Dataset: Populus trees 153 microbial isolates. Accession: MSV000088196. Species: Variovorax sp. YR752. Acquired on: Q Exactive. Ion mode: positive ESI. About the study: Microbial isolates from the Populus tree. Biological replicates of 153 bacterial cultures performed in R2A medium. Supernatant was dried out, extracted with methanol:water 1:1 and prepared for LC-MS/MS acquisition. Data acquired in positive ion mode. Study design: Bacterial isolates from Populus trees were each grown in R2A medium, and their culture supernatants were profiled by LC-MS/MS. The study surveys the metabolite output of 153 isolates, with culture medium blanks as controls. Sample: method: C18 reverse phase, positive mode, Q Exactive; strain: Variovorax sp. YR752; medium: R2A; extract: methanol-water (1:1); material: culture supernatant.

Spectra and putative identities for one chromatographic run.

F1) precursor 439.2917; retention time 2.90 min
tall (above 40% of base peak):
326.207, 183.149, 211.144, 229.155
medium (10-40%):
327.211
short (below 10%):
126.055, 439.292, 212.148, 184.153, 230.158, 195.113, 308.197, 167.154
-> Ion C22H39N4O5+, likely [M+H]+ of C22H38N4O5; structure open. Class: Polypeptides. Estimated probability 1.00.
Possible structures for C22H38N4O5 [M+H]+ (probability): CC(C)CC(N)C(=O)N1CCCC1C(=O)N1CCCC1C(=O)NC(CC(C)C)C(=O)O 0.09 | CCC(C)C(N)C(=O)N1CCCC1C(=O)N1CCCC1C(=O)NC(CC(C)C)C(=O)O (in silico) 0.07 | CCC(C)C(NC(=O)C1CCCN1C(=O)C1CCCN1C(=O)C(N)CC(C)C)C(=O)O (in silico) 0.04 | CCC(C)C(N)C(=O)N1CCCC1C(=O)N1CCCC1C(=O)NC(C(=O)O)C(C)CC (in silico) 0.04 | other 0.76
Peak assignments: m/z 126.055 C6H8NO2+ | m/z 183.149 C10H19N2O+ | m/z 211.144 C11H19N2O2+ | m/z 229.155 C11H21N2O3+ | m/z 326.207 C16H28N3O4+ | m/z 439.292 C22H39N4O5+ (precursor)

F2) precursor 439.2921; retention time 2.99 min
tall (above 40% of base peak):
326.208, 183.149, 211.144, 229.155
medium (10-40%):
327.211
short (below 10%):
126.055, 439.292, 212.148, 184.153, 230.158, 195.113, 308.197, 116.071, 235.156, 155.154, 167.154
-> Ion C22H39N4O5+, likely [M+H]+ of C22H38N4O5; structure open. Class: Polypeptides. Estimated probability 1.00.
Possible structures for C22H38N4O5 [M+H]+ (probability): CC(C)CC(N)C(=O)N1CCCC1C(=O)N1CCCC1C(=O)NC(CC(C)C)C(=O)O 0.09 | CCC(C)C(N)C(=O)N1CCCC1C(=O)N1CCCC1C(=O)NC(CC(C)C)C(=O)O (in silico) 0.07 | CCC(C)C(NC(=O)C1CCCN1C(=O)C1CCCN1C(=O)C(N)CC(C)C)C(=O)O (in silico) 0.04 | CCC(C)C(N)C(=O)N1CCCC1C(=O)N1CCCC1C(=O)NC(C(=O)O)C(C)CC (in silico) 0.04 | other 0.76
Peak assignments: m/z 126.055 C6H8NO2+ | m/z 183.149 C10H19N2O+ | m/z 211.144 C11H19N2O2+ | m/z 229.155 C11H21N2O3+ | m/z 326.208 C16H28N3O4+ | m/z 439.292 C22H39N4O5+ (precursor)

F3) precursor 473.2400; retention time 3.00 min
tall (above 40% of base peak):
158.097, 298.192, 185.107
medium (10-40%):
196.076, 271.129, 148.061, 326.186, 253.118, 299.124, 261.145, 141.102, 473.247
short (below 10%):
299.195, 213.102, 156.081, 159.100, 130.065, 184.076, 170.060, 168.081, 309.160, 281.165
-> Ion C24H33N4O6+, likely [M+H]+ of C24H32N4O6; structure open. Estimated probability 0.98.
Peak assignments: m/z 130.065 C9H8N+ | m/z 141.102 C7H13N2O+ | m/z 148.061 C5H10NO4+ | m/z 156.081 C11H10N+ | m/z 158.097 C11H12N+ | m/z 168.081 C12H10N+ | m/z 170.060 C11H8NO+ | m/z 184.076 C12H10NO+ | m/z 185.107 C12H13N2+ | m/z 196.076 C13H10NO+ | m/z 213.102 C13H13N2O+ | m/z 253.118 C12H17N2O4+ | m/z 261.145 C11H21N2O5+ | m/z 271.129 C12H19N2O5+ | m/z 281.165 C18H21N2O+ | m/z 298.192 C18H24N3O+ | m/z 299.124 C13H19N2O6+ | m/z 309.160 C19H21N2O2+ | m/z 326.186 C19H24N3O2+

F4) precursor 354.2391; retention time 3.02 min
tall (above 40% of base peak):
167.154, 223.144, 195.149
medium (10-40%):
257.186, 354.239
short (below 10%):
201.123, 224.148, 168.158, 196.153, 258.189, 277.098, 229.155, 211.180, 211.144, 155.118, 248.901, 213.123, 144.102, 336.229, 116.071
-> Ion C18H32N3O4+, likely [M+H]+ of C18H31N3O4; structure open. Class: Carboxylic acids and derivatives. Estimated probability 0.92.
Peak assignments: m/z 167.154 C10H19N2+ | m/z 195.149 C11H19N2O+ | m/z 201.123 C9H17N2O3+ | m/z 223.144 C12H19N2O2+ | m/z 257.186 C13H25N2O3+ loss of C5H7NO | m/z 354.239 C18H32N3O4+ (precursor)

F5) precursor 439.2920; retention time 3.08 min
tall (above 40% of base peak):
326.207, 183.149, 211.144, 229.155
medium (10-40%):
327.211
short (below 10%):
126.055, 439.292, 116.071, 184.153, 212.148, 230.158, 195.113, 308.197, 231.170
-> Ion C22H39N4O5+, likely [M+H]+ of C22H38N4O5; structure open. Class: Polypeptides. Estimated probability 1.00.
Possible structures for C22H38N4O5 [M+H]+ (probability): CC(C)CC(N)C(=O)N1CCCC1C(=O)N1CCCC1C(=O)NC(CC(C)C)C(=O)O 0.09 | CCC(C)C(N)C(=O)N1CCCC1C(=O)N1CCCC1C(=O)NC(CC(C)C)C(=O)O (in silico) 0.07 | CCC(C)C(NC(=O)C1CCCN1C(=O)C1CCCN1C(=O)C(N)CC(C)C)C(=O)O (in silico) 0.04 | CCC(C)C(N)C(=O)N1CCCC1C(=O)N1CCCC1C(=O)NC(C(=O)O)C(C)CC (in silico) 0.04 | other 0.76
Peak assignments: m/z 126.055 C6H8NO2+ | m/z 183.149 C10H19N2O+ | m/z 211.144 C11H19N2O2+ | m/z 229.155 C11H21N2O3+ | m/z 326.207 C16H28N3O4+ | m/z 439.292 C22H39N4O5+ (precursor)

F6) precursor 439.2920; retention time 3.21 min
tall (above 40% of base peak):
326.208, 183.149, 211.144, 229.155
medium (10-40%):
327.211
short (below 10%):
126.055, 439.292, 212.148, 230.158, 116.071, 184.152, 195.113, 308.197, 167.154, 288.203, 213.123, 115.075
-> Ion C22H39N4O5+, likely [M+H]+ of C22H38N4O5; structure open. Class: Polypeptides. Estimated probability 1.00.
Possible structures for C22H38N4O5 [M+H]+ (probability): CC(C)CC(N)C(=O)N1CCCC1C(=O)N1CCCC1C(=O)NC(CC(C)C)C(=O)O 0.09 | CCC(C)C(N)C(=O)N1CCCC1C(=O)N1CCCC1C(=O)NC(CC(C)C)C(=O)O (in silico) 0.07 | CCC(C)C(NC(=O)C1CCCN1C(=O)C1CCCN1C(=O)C(N)CC(C)C)C(=O)O (in silico) 0.04 | CCC(C)C(N)C(=O)N1CCCC1C(=O)N1CCCC1C(=O)NC(C(=O)O)C(C)CC (in silico) 0.04 | other 0.76
Peak assignments: m/z 126.055 C6H8NO2+ | m/z 183.149 C10H19N2O+ | m/z 211.144 C11H19N2O2+ | m/z 229.155 C11H21N2O3+ | m/z 326.208 C16H28N3O4+ | m/z 439.292 C22H39N4O5+ (precursor)

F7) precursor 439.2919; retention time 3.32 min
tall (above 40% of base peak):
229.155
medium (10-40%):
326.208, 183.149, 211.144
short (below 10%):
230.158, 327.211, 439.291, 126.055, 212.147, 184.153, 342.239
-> Ion C22H39N4O5+, likely [M+H]+ of C22H38N4O5; structure open. Class: Polypeptides. Estimated probability 0.99.
Possible structures for C22H38N4O5 [M+H]+ (probability): CC(C)CC(N)C(=O)N1CCCC1C(=O)N1CCCC1C(=O)NC(CC(C)C)C(=O)O 0.13 | CCC(C)C(N)C(=O)N1CCCC1C(=O)N1CCCC1C(=O)NC(CC(C)C)C(=O)O (in silico) 0.06 | CCC(C)C(N)C(=O)N1CCCC1C(=O)N1CCCC1C(=O)NC(C(=O)O)C(C)CC (in silico) 0.05 | CCC(C)C(NC(=O)C1CCCN1C(=O)C1CCCN1C(=O)C(N)CC(C)C)C(=O)O (in silico) 0.04 | other 0.72
Peak assignments: m/z 183.149 C10H19N2O+ | m/z 211.144 C11H19N2O2+ | m/z 229.155 C11H21N2O3+ | m/z 326.208 C16H28N3O4+ | m/z 439.291 C22H39N4O5+ (precursor)

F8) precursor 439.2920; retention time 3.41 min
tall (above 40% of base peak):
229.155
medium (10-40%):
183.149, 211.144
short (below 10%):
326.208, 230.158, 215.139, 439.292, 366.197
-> Ion C22H39N4O5+, likely [M+H]+ of C22H38N4O5; structure open. Class: Polypeptides. Estimated probability 0.96.
Possible structures for C22H38N4O5 [M+H]+ (probability): CC(C)CC(N)C(=O)N1CCCC1C(=O)N1CCCC1C(=O)NC(CC(C)C)C(=O)O 0.13 | CCC(C)C(N)C(=O)N1CCCC1C(=O)N1CCCC1C(=O)NC(CC(C)C)C(=O)O (in silico) 0.06 | CCC(C)C(N)C(=O)N1CCCC1C(=O)N1CCCC1C(=O)NC(C(=O)O)C(C)CC (in silico) 0.05 | CCC(C)C(NC(=O)C1CCCN1C(=O)C1CCCN1C(=O)C(N)CC(C)C)C(=O)O (in silico) 0.04 | other 0.72
Peak assignments: m/z 183.149 C10H19N2O+ | m/z 211.144 C11H19N2O2+ | m/z 229.155 C11H21N2O3+ | m/z 326.208 C16H28N3O4+ | m/z 439.292 C22H39N4O5+ (precursor)

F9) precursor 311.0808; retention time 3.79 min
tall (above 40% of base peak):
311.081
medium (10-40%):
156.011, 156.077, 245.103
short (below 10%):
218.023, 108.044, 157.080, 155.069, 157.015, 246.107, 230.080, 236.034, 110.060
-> Putatively Sulfadimethoxine (C12H14N4O4S, [M+H]+): COc1cc(NS(=O)(=O)c2ccc(N)cc2)nc(OC)n1. (Benzene and substituted derivatives).
Peak assignments: m/z 108.044 C6H6NO+ | m/z 156.011 C6H6NO2S+ | m/z 156.077 C6H10N3O2+ | m/z 218.023 C6H8N3O4S+ loss of C6H7N | m/z 245.103 C12H13N4O2+ loss of H2O2S | m/z 311.081 C12H15N4O4S+ (precursor)

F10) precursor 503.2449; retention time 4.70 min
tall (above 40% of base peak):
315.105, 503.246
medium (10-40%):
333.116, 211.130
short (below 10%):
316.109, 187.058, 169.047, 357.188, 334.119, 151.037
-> Ion C22H40NaO11+, likely [M+Na]+ of C22H40O11; structure open. Class: Fatty Acyls. Estimated probability 1.00.
Possible structures for C22H40O11 [M+Na]+ (probability): CCCCCCCC(CC(=O)O)OC1OC(C)C(O)C(OC2OC(C)C(O)C(O)C2O)C1O 0.13 | CCCCCCCC(CC(=O)O)OC1OC(C)C(O)C(O)C1OC1OC(C)C(O)C(O)C1O 0.12 | other 0.75
Peak assignments: m/z 169.047 C6H10NaO4+ | m/z 187.058 C6H12NaO5+ | m/z 211.130 C10H20NaO3+ | m/z 315.105 C12H20NaO8+ | m/z 333.116 C12H22NaO9+ | m/z 503.246 C22H40NaO11+ (precursor)

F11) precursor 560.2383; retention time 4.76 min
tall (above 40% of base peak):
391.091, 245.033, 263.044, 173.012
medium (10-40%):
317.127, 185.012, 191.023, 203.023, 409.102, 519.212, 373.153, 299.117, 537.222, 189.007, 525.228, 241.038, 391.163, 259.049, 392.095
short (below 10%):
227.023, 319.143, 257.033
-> Unassigned.

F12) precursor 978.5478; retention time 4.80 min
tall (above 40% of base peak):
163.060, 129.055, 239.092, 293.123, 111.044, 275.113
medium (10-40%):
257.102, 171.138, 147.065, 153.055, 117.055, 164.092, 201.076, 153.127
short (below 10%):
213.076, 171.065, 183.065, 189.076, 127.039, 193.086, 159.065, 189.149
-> Ion C44H84NO22+, likely [2M+NH4]+ of C22H40O11; structure open. Another ion of the same compound would help confirm this. Estimated probability 0.91.
Peak assignments: m/z 111.044 C6H7O2+ | m/z 117.055 C5H9O3+ | m/z 127.039 C6H7O3+ | m/z 129.055 C6H9O3+ | m/z 147.065 C6H11O4+ | m/z 153.055 C8H9O3+ | m/z 153.127 C10H17O+ | m/z 159.065 C7H11O4+ | m/z 163.060 C6H11O5+ | m/z 164.092 C6H14NO4+ | m/z 171.065 C8H11O4+ | m/z 171.138 C10H19O2+ | m/z 183.065 C9H11O4+ | m/z 189.076 C8H13O5+ | m/z 189.149 C10H21O3+ | m/z 193.086 C11H13O3+ | m/z 201.076 C9H13O5+ | m/z 213.076 C10H13O5+ | m/z 239.092 C12H15O5+ | m/z 257.102 C12H17O6+ | m/z 275.113 C12H19O7+ | m/z 293.123 C12H21O8+

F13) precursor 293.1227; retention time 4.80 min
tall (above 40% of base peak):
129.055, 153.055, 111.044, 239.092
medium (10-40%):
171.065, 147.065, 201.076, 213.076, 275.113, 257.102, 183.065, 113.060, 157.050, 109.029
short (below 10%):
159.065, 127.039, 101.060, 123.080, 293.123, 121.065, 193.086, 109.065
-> Composition C12H21O8+; not identified further. Estimated probability 0.97.
Peak assignments: m/z 101.060 C5H9O2+ | m/z 109.029 C6H5O2+ | m/z 109.065 C7H9O+ | m/z 111.044 C6H7O2+ | m/z 113.060 C6H9O2+ | m/z 121.065 C8H9O+ | m/z 123.080 C8H11O+ | m/z 127.039 C6H7O3+ | m/z 129.055 C6H9O3+ | m/z 147.065 C6H11O4+ | m/z 153.055 C8H9O3+ | m/z 157.050 C7H9O4+ | m/z 159.065 C7H11O4+ | m/z 171.065 C8H11O4+ | m/z 183.065 C9H11O4+ | m/z 193.086 C11H13O3+ | m/z 201.076 C9H13O5+ loss of C3H8O3 | m/z 213.076 C10H13O5+ loss of C2H8O3 | m/z 239.092 C12H15O5+ loss of 3 H2O | m/z 257.102 C12H17O6+ loss of 2 H2O | m/z 275.113 C12H19O7+ loss of H2O | m/z 293.123 C12H21O8+ (precursor)

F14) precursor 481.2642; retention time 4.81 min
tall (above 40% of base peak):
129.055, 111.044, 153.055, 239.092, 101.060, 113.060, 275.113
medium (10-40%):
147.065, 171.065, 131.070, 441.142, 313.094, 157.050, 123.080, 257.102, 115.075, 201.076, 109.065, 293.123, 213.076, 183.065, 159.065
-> Ion C22H41O11+, likely [M+H]+ of C22H40O11; structure open. Estimated probability 0.97.
Possible structures for C22H40O11 [M+H]+ (probability): CCCCCCCC(CC(=O)O)OC1OC(C)C(O)C(O)C1OC1OC(C)C(O)C(O)C1O 0.16 | other 0.84
Peak assignments: m/z 101.060 C5H9O2+ | m/z 109.065 C7H9O+ | m/z 111.044 C6H7O2+ | m/z 113.060 C6H9O2+ | m/z 115.075 C6H11O2+ | m/z 123.080 C8H11O+ | m/z 129.055 C6H9O3+ | m/z 131.070 C6H11O3+ | m/z 147.065 C6H11O4+ | m/z 153.055 C8H9O3+ | m/z 157.050 C7H9O4+ | m/z 159.065 C7H11O4+ | m/z 171.065 C8H11O4+ | m/z 183.065 C9H11O4+ | m/z 201.076 C9H13O5+ | m/z 213.076 C10H13O5+ | m/z 239.092 C12H15O5+ | m/z 257.102 C12H17O6+ | m/z 275.113 C12H19O7+ | m/z 293.123 C12H21O8+

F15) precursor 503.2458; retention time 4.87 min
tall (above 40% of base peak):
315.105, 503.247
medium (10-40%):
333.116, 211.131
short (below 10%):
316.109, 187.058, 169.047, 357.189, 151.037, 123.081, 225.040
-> Ion C22H40NaO11+, likely [M+Na]+ of C22H40O11; structure open. Class: Fatty Acyls. Estimated probability 1.00.
Possible structures for C22H40O11 [M+Na]+ (probability): CCCCCCCC(CC(=O)O)OC1OC(C)C(O)C(OC2OC(C)C(O)C(O)C2O)C1O 0.13 | CCCCCCCC(CC(=O)O)OC1OC(C)C(O)C(O)C1OC1OC(C)C(O)C(O)C1O 0.12 | other 0.75
Peak assignments: m/z 169.047 C6H10NaO4+ | m/z 187.058 C6H12NaO5+ | m/z 211.131 C10H20NaO3+ | m/z 315.105 C12H20NaO8+ | m/z 333.116 C12H22NaO9+ | m/z 503.247 C22H40NaO11+ (precursor)

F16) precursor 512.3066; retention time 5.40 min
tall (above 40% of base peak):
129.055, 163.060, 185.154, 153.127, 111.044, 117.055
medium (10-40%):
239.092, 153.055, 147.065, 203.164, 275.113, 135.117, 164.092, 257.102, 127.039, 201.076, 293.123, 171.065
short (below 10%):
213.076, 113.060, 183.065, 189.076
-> Ion C23H46NO11+, likely [M+NH4]+ of C23H42O11; structure open. Class: Fatty Acyls. Estimated probability 1.00.
Peak assignments: m/z 111.044 C6H7O2+ | m/z 113.060 C6H9O2+ | m/z 117.055 C5H9O3+ | m/z 127.039 C6H7O3+ | m/z 129.055 C6H9O3+ | m/z 135.117 C10H15+ | m/z 147.065 C6H11O4+ | m/z 153.055 C8H9O3+ | m/z 153.127 C10H17O+ | m/z 163.060 C6H11O5+ | m/z 164.092 C6H14NO4+ | m/z 171.065 C8H11O4+ | m/z 183.065 C9H11O4+ | m/z 185.154 C11H21O2+ | m/z 189.076 C8H13O5+ | m/z 201.076 C9H13O5+ | m/z 203.164 C11H23O3+ | m/z 213.076 C10H13O5+ | m/z 239.092 C12H15O5+ | m/z 257.102 C12H17O6+ | m/z 275.113 C12H19O7+ | m/z 293.123 C12H21O8+

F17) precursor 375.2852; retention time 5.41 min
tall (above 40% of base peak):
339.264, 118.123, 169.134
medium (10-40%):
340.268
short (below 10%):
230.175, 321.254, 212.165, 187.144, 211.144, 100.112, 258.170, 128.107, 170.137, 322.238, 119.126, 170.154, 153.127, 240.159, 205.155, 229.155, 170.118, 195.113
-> Ion C19H39N2O5+, likely [M+H]+ of C19H38N2O5; structure open. Class: Carboxylic acids and derivatives. Estimated probability 0.97.
Possible structures for C19H38N2O5 [M+H]+ (probability): CCCCCCCC(O)CC(=O)NC(CO)C(=O)NC(CO)CC(C)C 0.44 | other 0.56
Peak assignments: m/z 100.112 C6H14N+ | m/z 118.123 C6H16NO+ | m/z 169.134 C9H17N2O+ | m/z 187.144 C9H19N2O2+ | m/z 212.165 C12H22NO2+ | m/z 230.175 C12H24NO3+ | m/z 321.254 C19H33N2O2+ loss of 3 H2O | m/z 339.264 C19H35N2O3+ loss of 2 H2O

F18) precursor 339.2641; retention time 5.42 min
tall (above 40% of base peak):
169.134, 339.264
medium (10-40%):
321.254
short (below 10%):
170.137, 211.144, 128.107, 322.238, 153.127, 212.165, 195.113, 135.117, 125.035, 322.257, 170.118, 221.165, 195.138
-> Composition C19H35N2O3+; not identified further. Estimated probability 1.00.
Peak assignments: m/z 169.134 C9H17N2O+ | m/z 211.144 C11H19N2O2+ | m/z 321.254 C19H33N2O2+ loss of H2O | m/z 339.264 C19H35N2O3+ (precursor)

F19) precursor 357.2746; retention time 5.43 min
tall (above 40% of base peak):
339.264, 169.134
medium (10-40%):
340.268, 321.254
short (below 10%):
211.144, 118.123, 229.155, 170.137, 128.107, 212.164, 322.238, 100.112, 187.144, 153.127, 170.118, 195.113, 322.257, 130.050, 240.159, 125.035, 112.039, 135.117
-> Ion C19H37N2O4+, likely [M+H]+ of C19H36N2O4; structure open. Class: Carboxylic acids and derivatives. Estimated probability 0.88.
Peak assignments: m/z 118.123 C6H16NO+ | m/z 169.134 C9H17N2O+ | m/z 211.144 C11H19N2O2+ | m/z 229.155 C11H21N2O3+ | m/z 321.254 C19H33N2O2+ loss of 2 H2O | m/z 339.264 C19H35N2O3+ loss of H2O

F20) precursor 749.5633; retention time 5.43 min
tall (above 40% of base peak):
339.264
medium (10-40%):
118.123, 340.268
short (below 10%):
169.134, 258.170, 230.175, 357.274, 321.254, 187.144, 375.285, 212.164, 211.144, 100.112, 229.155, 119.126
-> Composition C38H77N4O10+; not identified further. Class: Carboxylic acids and derivatives. Estimated probability 0.95.
Possible structures for C19H38N2O5 [2M+H]+ (probability): CCCCCCCC(O)CC(=O)NC(CO)C(=O)NC(CO)CC(C)C 0.30 | other 0.70
Peak assignments: m/z 118.123 C6H16NO+ | m/z 169.134 C9H17N2O+ | m/z 258.170 C13H24NO4+ | m/z 339.264 C19H35N2O3+

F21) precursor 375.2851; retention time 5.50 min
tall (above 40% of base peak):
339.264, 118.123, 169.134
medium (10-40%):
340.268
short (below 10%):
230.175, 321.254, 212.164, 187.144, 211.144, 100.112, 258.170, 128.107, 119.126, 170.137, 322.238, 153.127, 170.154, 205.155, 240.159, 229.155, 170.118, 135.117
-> Ion C19H39N2O5+, likely [M+H]+ of C19H38N2O5; structure open. Class: Carboxylic acids and derivatives. Estimated probability 0.97.
Possible structures for C19H38N2O5 [M+H]+ (probability): CCCCCCCC(O)CC(=O)NC(CO)C(=O)NC(CO)CC(C)C 0.44 | other 0.56
Peak assignments: m/z 100.112 C6H14N+ | m/z 118.123 C6H16NO+ | m/z 169.134 C9H17N2O+ | m/z 187.144 C9H19N2O2+ | m/z 212.164 C12H22NO2+ | m/z 230.175 C12H24NO3+ | m/z 321.254 C19H33N2O2+ loss of 3 H2O | m/z 339.264 C19H35N2O3+ loss of 2 H2O

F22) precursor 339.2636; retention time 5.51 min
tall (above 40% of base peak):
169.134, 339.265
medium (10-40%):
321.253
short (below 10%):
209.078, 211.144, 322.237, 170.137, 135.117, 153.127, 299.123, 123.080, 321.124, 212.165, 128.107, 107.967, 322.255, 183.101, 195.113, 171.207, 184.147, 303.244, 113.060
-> Composition C19H35N2O3+; not identified further. Estimated probability 1.00.
Peak assignments: m/z 135.117 C10H15+ | m/z 153.127 C10H17O+ | m/z 169.134 C9H17N2O+ | m/z 211.144 C11H19N2O2+ | m/z 321.253 C19H33N2O2+ loss of H2O | m/z 322.237 C19H32NO3+ loss of NH3 | m/z 339.265 C19H35N2O3+ (precursor)

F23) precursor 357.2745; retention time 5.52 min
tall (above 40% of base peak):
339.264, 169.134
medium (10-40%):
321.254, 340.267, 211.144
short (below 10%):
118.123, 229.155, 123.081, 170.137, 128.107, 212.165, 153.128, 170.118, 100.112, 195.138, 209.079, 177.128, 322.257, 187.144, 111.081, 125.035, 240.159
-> Ion C19H37N2O4+, likely [M+H]+ of C19H36N2O4; structure open. Class: Carboxylic acids and derivatives. Estimated probability 0.87.
Peak assignments: m/z 118.123 C6H16NO+ | m/z 123.081 C8H11O+ | m/z 128.107 C7H14NO+ | m/z 169.134 C9H17N2O+ | m/z 211.144 C11H19N2O2+ | m/z 229.155 C11H21N2O3+ | m/z 321.254 C19H33N2O2+ loss of 2 H2O | m/z 339.264 C19H35N2O3+ loss of H2O

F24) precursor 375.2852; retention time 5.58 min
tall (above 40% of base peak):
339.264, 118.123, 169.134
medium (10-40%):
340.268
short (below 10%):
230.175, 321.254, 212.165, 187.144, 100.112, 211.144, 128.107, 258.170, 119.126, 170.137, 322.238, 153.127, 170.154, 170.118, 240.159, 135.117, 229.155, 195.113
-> Ion C19H39N2O5+, likely [M+H]+ of C19H38N2O5; structure open. Class: Carboxylic acids and derivatives. Estimated probability 0.97.
Possible structures for C19H38N2O5 [M+H]+ (probability): CCCCCCCC(O)CC(=O)NC(CO)C(=O)NC(CO)CC(C)C 0.44 | other 0.56
Peak assignments: m/z 100.112 C6H14N+ | m/z 118.123 C6H16NO+ | m/z 169.134 C9H17N2O+ | m/z 187.144 C9H19N2O2+ | m/z 212.165 C12H22NO2+ | m/z 230.175 C12H24NO3+ | m/z 321.254 C19H33N2O2+ loss of 3 H2O | m/z 339.264 C19H35N2O3+ loss of 2 H2O

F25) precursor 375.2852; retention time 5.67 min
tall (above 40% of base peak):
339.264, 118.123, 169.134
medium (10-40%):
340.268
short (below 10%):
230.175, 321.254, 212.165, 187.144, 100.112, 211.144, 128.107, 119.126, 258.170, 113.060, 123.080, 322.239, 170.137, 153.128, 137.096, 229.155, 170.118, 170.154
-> Ion C19H39N2O5+, likely [M+H]+ of C19H38N2O5; structure open. Class: Carboxylic acids and derivatives. Estimated probability 0.97.
Possible structures for C19H38N2O5 [M+H]+ (probability): CCCCCCCC(O)CC(=O)NC(CO)C(=O)NC(CO)CC(C)C 0.44 | other 0.56
Peak assignments: m/z 100.112 C6H14N+ | m/z 118.123 C6H16NO+ | m/z 169.134 C9H17N2O+ | m/z 187.144 C9H19N2O2+ | m/z 212.165 C12H22NO2+ | m/z 230.175 C12H24NO3+ | m/z 321.254 C19H33N2O2+ loss of 3 H2O | m/z 339.264 C19H35N2O3+ loss of 2 H2O
